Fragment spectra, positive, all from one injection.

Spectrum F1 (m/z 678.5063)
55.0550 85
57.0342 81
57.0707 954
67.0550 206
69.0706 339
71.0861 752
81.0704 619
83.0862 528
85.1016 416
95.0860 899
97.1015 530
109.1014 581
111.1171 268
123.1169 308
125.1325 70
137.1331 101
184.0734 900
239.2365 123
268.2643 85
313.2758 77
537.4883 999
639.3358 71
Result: Composition C36H73NO8P+; not identified further. Class: Glycerophospholipids. (p = 1.00). RT = 21.0 min.
Peak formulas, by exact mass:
  55.0550 C4H7+
  57.0342 C3H5O+
  57.0707 C4H9+
  67.0550 C5H7+
  69.0706 C5H9+
  71.0861 C5H11+
  81.0704 C6H9+
  83.0862 C6H11+
  85.1016 C6H13+
  95.0860 C7H11+
  97.1015 C7H13+
  109.1014 C8H13+
  111.1171 C8H15+
  123.1169 C9H15+
  125.1325 C9H17+
  137.1331 C10H17+
  184.0734 C5H15NO4P+
  268.2643 C17H34NO+
  313.2758 C19H37O3+
  537.4883 C34H65O4+

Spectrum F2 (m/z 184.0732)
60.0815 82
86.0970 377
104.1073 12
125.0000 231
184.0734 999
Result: Composition C5H15NO4P+; not identified further. Possibly formed in the source. (p = 1.00). RT = 21.0 min.
Peak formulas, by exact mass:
  60.0815 C3H10N+
  86.0970 C5H12N+ (loss of H3PO4)
  125.0000 C2H6O4P+ (loss of C3H9N)
  184.0734 precursor

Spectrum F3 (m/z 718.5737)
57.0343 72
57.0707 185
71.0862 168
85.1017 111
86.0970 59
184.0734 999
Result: Level 3: PC O-32:1 | C40H80NO7P | [M+H]+. RT = 21.0 min.
Peak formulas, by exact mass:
  57.0343 C3H5O+
  57.0707 C4H9+
  71.0862 C5H11+
  85.1017 C6H13+
  86.0970 C5H12N+
  184.0734 C5H15NO4P+

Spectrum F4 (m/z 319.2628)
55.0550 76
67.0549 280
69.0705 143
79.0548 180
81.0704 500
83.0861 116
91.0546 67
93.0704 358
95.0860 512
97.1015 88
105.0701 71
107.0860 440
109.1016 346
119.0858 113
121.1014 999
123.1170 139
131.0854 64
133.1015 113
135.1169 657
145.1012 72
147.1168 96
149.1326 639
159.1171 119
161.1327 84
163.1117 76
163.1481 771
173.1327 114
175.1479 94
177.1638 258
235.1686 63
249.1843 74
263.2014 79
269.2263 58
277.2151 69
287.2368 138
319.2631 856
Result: Composition C21H35O2+; not identified further. (p = 1.00). RT = 21.0 min.
Peak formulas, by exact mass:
  55.0550 C4H7+
  67.0549 C5H7+
  69.0705 C5H9+
  79.0548 C6H7+
  81.0704 C6H9+
  83.0861 C6H11+
  91.0546 C7H7+
  93.0704 C7H9+
  95.0860 C7H11+
  97.1015 C7H13+
  105.0701 C8H9+
  107.0860 C8H11+
  109.1016 C8H13+
  119.0858 C9H11+
  121.1014 C9H13+
  123.1170 C9H15+
  131.0854 C10H11+
  133.1015 C10H13+
  135.1169 C10H15+
  145.1012 C11H13+
  147.1168 C11H15+
  149.1326 C11H17+
  159.1171 C12H15+
  161.1327 C12H17+
  163.1117 C11H15O+
  163.1481 C12H19+
  173.1327 C13H17+
  175.1479 C13H19+
  177.1638 C13H21+
  263.2014 C17H27O2+ (loss of C4H8)
  319.2631 precursor

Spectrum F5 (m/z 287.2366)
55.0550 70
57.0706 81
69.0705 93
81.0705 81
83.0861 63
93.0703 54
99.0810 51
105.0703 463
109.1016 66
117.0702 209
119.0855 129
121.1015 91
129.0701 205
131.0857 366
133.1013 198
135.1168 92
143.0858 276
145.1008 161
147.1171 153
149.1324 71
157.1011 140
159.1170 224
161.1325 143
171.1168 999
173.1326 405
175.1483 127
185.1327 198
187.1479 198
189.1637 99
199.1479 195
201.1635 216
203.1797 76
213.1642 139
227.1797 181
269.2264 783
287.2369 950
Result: Composition C20H31O+; not identified further. (p = 1.00). RT = 21.0 min.
Peak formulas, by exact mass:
  55.0550 C4H7+
  57.0706 C4H9+
  69.0705 C5H9+
  81.0705 C6H9+
  83.0861 C6H11+
  93.0703 C7H9+
  99.0810 C6H11O+
  105.0703 C8H9+
  109.1016 C8H13+
  117.0702 C9H9+
  119.0855 C9H11+
  121.1015 C9H13+
  129.0701 C10H9+
  131.0857 C10H11+
  133.1013 C10H13+
  135.1168 C10H15+
  143.0858 C11H11+
  145.1008 C11H13+
  147.1171 C11H15+
  149.1324 C11H17+
  157.1011 C12H13+
  159.1170 C12H15+
  161.1325 C12H17+
  171.1168 C13H15+
  173.1326 C13H17+
  175.1483 C13H19+
  185.1327 C14H17+
  187.1479 C14H19+
  189.1637 C14H21+ (loss of C6H10O)
  199.1479 C15H19+ (loss of C5H12O)
  201.1635 C15H21+ (loss of C5H10O)
  203.1797 C15H23+ (loss of C5H8O)
  213.1642 C16H21+ (loss of C4H10O)
  227.1797 C17H23+ (loss of C3H8O)
  269.2264 C20H29+ (loss of H2O)
  287.2369 precursor

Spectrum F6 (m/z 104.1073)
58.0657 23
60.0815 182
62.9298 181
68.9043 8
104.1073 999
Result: Choline, C[N+](C)(C)CCO; C5H14NO, [M]+. No standard was run. Class: Organonitrogen compounds. (p = 0.92). RT = 21.0 min.
Ranked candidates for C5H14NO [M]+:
  Choline, C[N+](C)(C)CCO (0.92)
  none of these (0.08)
Peak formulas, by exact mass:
  58.0657 C3H8N+ dimethyliminium
  60.0815 C3H10N+ protonated trimethylamine
  104.1073 precursor

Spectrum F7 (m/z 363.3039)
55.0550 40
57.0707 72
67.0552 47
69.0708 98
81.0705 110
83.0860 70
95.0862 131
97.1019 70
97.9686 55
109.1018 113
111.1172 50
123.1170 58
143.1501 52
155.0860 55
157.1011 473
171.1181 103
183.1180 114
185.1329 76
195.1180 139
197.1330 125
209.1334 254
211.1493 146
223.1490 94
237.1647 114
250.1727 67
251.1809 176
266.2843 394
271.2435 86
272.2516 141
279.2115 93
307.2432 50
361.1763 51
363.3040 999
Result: Composition C27H39+; not identified further. (p = 0.91). RT = 21.1 min.
Peak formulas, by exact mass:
  55.0550 C4H7+
  57.0707 C4H9+
  67.0552 C5H7+
  69.0708 C5H9+
  81.0705 C6H9+
  83.0860 C6H11+
  95.0862 C7H11+
  97.1019 C7H13+
  109.1018 C8H13+
  111.1172 C8H15+
  123.1170 C9H15+
  155.0860 C12H11+
  157.1011 C12H13+
  171.1181 C13H15+
  183.1180 C14H15+
  185.1329 C14H17+
  195.1180 C15H15+
  197.1330 C15H17+
  209.1334 C16H17+
  211.1493 C16H19+
  223.1490 C17H19+
  237.1647 C18H21+
  250.1727 C19H22+•
  251.1809 C19H23+
  271.2435 C20H31+ (loss of C7H8)
  272.2516 C20H32+•
  279.2115 C21H27+ (loss of C6H12)
  307.2432 C23H31+ (loss of C4H8)
  363.3040 precursor

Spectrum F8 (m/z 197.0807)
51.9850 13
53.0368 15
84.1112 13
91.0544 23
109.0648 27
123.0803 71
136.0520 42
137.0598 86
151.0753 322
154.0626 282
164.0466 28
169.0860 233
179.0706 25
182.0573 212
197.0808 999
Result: Likely formula C10H12O4 ([M+H]+, ion C10H13O4+). (p = 0.98). RT = 21.1 min.
Ranked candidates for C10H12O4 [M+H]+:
  2,6-dimethoxy-3,5-dimethylcyclohexa-2,5-diene-1,4-dione, COC1=C(C)C(=O)C(C)=C(OC)C1=O (0.07)
  Aurantiogliocladin, COC1=C(OC)C(=O)C(C)=C(C)C1=O (0.05)
  4,5-dimethoxy-3,6-dimethylcyclohexa-3,5-diene-1,2-dione, COC1=C(C)C(=O)C(=O)C(C)=C1OC (0.04)
  none of these (0.84)
Peak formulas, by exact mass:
  91.0544 C7H7+
  109.0648 C7H9O+ (loss of C3H4O3)
  123.0803 C8H11O+ (loss of C2H2O3)
  136.0520 C8H8O2+•
  137.0598 C8H9O2+ (loss of C2H4O2)
  151.0753 C9H11O2+ (loss of CH2O2)
  154.0626 C8H10O3+•
  169.0860 C9H13O3+ (loss of CO)
  179.0706 C10H11O3+ (loss of H2O)
  182.0573 C9H10O4+•
  197.0808 precursor

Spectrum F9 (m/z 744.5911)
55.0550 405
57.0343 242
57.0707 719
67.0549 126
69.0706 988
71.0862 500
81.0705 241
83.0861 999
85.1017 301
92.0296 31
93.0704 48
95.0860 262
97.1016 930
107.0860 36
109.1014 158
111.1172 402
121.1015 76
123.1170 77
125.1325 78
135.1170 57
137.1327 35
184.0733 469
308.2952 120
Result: Likely formula C42H82NO7P ([M+H]+, ion C42H83NO7P+). Class: Glycerophospholipids. (p = 0.95). RT = 21.1 min.
Peak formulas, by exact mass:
  55.0550 C4H7+
  57.0343 C3H5O+
  57.0707 C4H9+
  67.0549 C5H7+
  69.0706 C5H9+
  71.0862 C5H11+
  81.0705 C6H9+
  83.0861 C6H11+
  85.1017 C6H13+
  93.0704 C7H9+
  95.0860 C7H11+
  97.1016 C7H13+
  109.1014 C8H13+
  111.1172 C8H15+
  121.1015 C9H13+
  123.1170 C9H15+
  125.1325 C9H17+
  135.1170 C10H15+
  184.0733 C5H15NO4P+
  308.2952 C20H38NO+

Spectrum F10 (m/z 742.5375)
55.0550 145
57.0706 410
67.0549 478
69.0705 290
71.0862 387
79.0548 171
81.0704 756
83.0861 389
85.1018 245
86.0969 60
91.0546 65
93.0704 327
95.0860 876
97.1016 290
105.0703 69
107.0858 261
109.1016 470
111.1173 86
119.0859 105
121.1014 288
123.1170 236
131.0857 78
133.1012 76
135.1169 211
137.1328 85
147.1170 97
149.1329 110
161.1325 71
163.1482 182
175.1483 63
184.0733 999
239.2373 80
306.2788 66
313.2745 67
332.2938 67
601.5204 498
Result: Composition C41H77NO8P+; not identified further. Class: Glycerophospholipids. (p = 1.00). RT = 21.2 min.
Peak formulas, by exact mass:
  55.0550 C4H7+
  57.0706 C4H9+
  67.0549 C5H7+
  69.0705 C5H9+
  71.0862 C5H11+
  79.0548 C6H7+
  81.0704 C6H9+
  83.0861 C6H11+
  85.1018 C6H13+
  86.0969 C5H12N+
  91.0546 C7H7+
  93.0704 C7H9+
  95.0860 C7H11+
  97.1016 C7H13+
  105.0703 C8H9+
  107.0858 C8H11+
  109.1016 C8H13+
  111.1173 C8H15+
  119.0859 C9H11+
  121.1014 C9H13+
  123.1170 C9H15+
  131.0857 C10H11+
  133.1012 C10H13+
  135.1169 C10H15+
  137.1328 C10H17+
  147.1170 C11H15+
  149.1329 C11H17+
  161.1325 C12H17+
  163.1482 C12H19+
  175.1483 C13H19+
  184.0733 C5H15NO4P+
  239.2373 C16H31O+
  313.2745 C19H37O3+
  601.5204 C39H69O4+

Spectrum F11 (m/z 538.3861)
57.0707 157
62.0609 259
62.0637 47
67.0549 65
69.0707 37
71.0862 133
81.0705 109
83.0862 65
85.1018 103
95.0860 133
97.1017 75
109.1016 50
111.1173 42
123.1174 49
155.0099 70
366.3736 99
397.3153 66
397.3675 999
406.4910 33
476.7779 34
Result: Level 3: LPE 22:0 | C27H56NO7P | [M+H]+. RT = 21.2 min.
Peak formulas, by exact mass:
  57.0707 C4H9+
  62.0609 C2H8NO+
  67.0549 C5H7+
  71.0862 C5H11+
  81.0705 C6H9+
  83.0862 C6H11+
  85.1018 C6H13+
  95.0860 C7H11+
  97.1017 C7H13+
  109.1016 C8H13+
  111.1173 C8H15+
  123.1174 C9H15+
  155.0099 C3H8O5P+
  366.3736 C24H48NO+

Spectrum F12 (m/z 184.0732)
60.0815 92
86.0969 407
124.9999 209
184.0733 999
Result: Composition C5H15NO4P+; not identified further. Possibly formed in the source. (p = 1.00). RT = 21.2 min.
Peak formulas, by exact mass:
  60.0815 C3H10N+
  86.0969 C5H12N+ (loss of H3PO4)
  124.9999 C2H6O4P+ (loss of C3H9N)
  184.0733 precursor

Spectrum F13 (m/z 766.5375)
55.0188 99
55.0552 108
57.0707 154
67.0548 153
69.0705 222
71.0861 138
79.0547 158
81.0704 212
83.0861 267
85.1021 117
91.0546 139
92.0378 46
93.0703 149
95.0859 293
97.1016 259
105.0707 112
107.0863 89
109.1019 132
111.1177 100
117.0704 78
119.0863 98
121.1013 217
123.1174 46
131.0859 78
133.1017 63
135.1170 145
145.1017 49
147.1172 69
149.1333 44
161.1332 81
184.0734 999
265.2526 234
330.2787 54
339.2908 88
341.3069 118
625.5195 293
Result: Composition C43H77NO8P+; not identified further. Class: Glycerophospholipids. (p = 0.99). RT = 21.2 min.
Peak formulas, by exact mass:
  55.0188 C3H3O+
  55.0552 C4H7+
  57.0707 C4H9+
  67.0548 C5H7+
  69.0705 C5H9+
  71.0861 C5H11+
  79.0547 C6H7+
  81.0704 C6H9+
  83.0861 C6H11+
  85.1021 C6H13+
  91.0546 C7H7+
  93.0703 C7H9+
  95.0859 C7H11+
  97.1016 C7H13+
  105.0707 C8H9+
  107.0863 C8H11+
  109.1019 C8H13+
  111.1177 C8H15+
  117.0704 C9H9+
  119.0863 C9H11+
  121.1013 C9H13+
  123.1174 C9H15+
  131.0859 C10H11+
  133.1017 C10H13+
  135.1170 C10H15+
  145.1017 C11H13+
  147.1172 C11H15+
  149.1333 C11H17+
  161.1332 C12H17+
  184.0734 C5H15NO4P+
  265.2526 C18H33O+
  339.2908 C21H39O3+
  341.3069 C21H41O3+

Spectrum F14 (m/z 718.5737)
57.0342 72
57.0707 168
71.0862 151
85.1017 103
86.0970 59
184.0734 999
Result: Lipid: PC O-32:1 (C40H80NO7P, [M+H]+). RT = 21.2 min.
Peak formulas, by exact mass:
  57.0342 C3H5O+
  57.0707 C4H9+
  71.0862 C5H11+
  85.1017 C6H13+
  86.0970 C5H12N+
  184.0734 C5H15NO4P+

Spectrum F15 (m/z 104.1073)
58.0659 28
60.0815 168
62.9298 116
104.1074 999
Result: Choline, C[N+](C)(C)CCO; C5H14NO, [M]+. No standard was run. Class: Organonitrogen compounds. (p = 0.92). RT = 21.2 min.
Ranked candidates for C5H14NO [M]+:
  Choline, C[N+](C)(C)CCO (0.92)
  none of these (0.08)
Peak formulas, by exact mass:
  58.0659 C3H8N+ dimethyliminium
  60.0815 C3H10N+ protonated trimethylamine
  104.1074 precursor

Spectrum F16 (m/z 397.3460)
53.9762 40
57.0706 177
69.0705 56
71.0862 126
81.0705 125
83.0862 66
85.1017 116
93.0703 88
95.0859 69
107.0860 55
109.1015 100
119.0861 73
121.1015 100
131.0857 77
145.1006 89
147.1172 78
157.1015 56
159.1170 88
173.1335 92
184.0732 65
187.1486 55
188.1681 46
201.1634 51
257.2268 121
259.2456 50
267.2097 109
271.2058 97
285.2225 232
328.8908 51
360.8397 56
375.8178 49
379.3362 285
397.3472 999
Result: Composition C28H45O+; not identified further. (p = 1.00). RT = 21.2 min.
Peak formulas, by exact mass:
  57.0706 C4H9+
  69.0705 C5H9+
  71.0862 C5H11+
  81.0705 C6H9+
  83.0862 C6H11+
  85.1017 C6H13+
  93.0703 C7H9+
  95.0859 C7H11+
  107.0860 C8H11+
  109.1015 C8H13+
  119.0861 C9H11+
  121.1015 C9H13+
  131.0857 C10H11+
  147.1172 C11H15+
  157.1015 C12H13+
  159.1170 C12H15+
  173.1335 C13H17+
  187.1486 C14H19+
  257.2268 C19H29+
  271.2058 C19H27O+
  285.2225 C20H29O+
  379.3362 C28H43+ (loss of H2O)
  397.3472 precursor

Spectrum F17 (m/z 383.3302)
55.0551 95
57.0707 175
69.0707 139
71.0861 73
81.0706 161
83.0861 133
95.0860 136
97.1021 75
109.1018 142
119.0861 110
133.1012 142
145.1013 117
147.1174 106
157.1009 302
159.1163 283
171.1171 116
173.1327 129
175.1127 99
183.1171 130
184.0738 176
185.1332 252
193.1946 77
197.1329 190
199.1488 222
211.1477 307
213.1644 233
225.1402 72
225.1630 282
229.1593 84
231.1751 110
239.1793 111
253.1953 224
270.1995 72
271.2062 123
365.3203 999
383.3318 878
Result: Composition C27H43O+; not identified further. Class: Steroids and steroid derivatives. (p = 1.00). RT = 21.3 min.
Ranked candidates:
  CC(C)CCCC(C)C1CC=C2C3=C(CCC21C)C1(C)CCC(O)CC1=CC3 as [M+H]+ (0.08)
  CC(C)CCCC(C)C1CCC2C3C(O)C=C4CC(O)CCC4(C)C3CC(O)C12C as [M+H-2H2O]+ (0.06)
  none of these (0.86)
Peak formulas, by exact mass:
  55.0551 C4H7+
  57.0707 C4H9+
  69.0707 C5H9+
  71.0861 C5H11+
  81.0706 C6H9+
  83.0861 C6H11+
  95.0860 C7H11+
  97.1021 C7H13+
  109.1018 C8H13+
  119.0861 C9H11+
  133.1012 C10H13+
  145.1013 C11H13+
  147.1174 C11H15+
  157.1009 C12H13+
  171.1171 C13H15+
  173.1327 C13H17+
  175.1127 C12H15O+
  183.1171 C14H15+
  185.1332 C14H17+
  197.1329 C15H17+
  199.1488 C15H19+
  213.1644 C16H21+
  229.1593 C16H21O+
  231.1751 C16H23O+
  239.1793 C18H23+
  253.1953 C19H25+
  271.2062 C19H27O+
  365.3203 C27H41+ (loss of H2O)
  383.3318 precursor

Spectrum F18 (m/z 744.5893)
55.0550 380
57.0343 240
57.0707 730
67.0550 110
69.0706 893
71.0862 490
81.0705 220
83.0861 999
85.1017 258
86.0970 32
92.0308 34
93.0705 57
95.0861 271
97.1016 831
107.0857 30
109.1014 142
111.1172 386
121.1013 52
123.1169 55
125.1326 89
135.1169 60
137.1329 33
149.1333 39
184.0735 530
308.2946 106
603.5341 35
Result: [M+H]+ of PC O-34:2, C42H82NO7P (rule-based lipid annotation). RT = 21.3 min.
Peak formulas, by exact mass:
  55.0550 C4H7+
  57.0343 C3H5O+
  57.0707 C4H9+
  67.0550 C5H7+
  69.0706 C5H9+
  71.0862 C5H11+
  81.0705 C6H9+
  83.0861 C6H11+
  85.1017 C6H13+
  93.0705 C7H9+
  95.0861 C7H11+
  97.1016 C7H13+
  109.1014 C8H13+
  111.1172 C8H15+
  121.1013 C9H13+
  123.1169 C9H15+
  125.1326 C9H17+
  135.1169 C10H15+
  184.0735 C5H15NO4P+

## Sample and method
Source: Caenorhabditis elegans
Instrument: Q Exactive HF
Genotype: wild type (N2)
Method: MS2 acquisition: top5
Material: worm body (endo-metabolome)
Study: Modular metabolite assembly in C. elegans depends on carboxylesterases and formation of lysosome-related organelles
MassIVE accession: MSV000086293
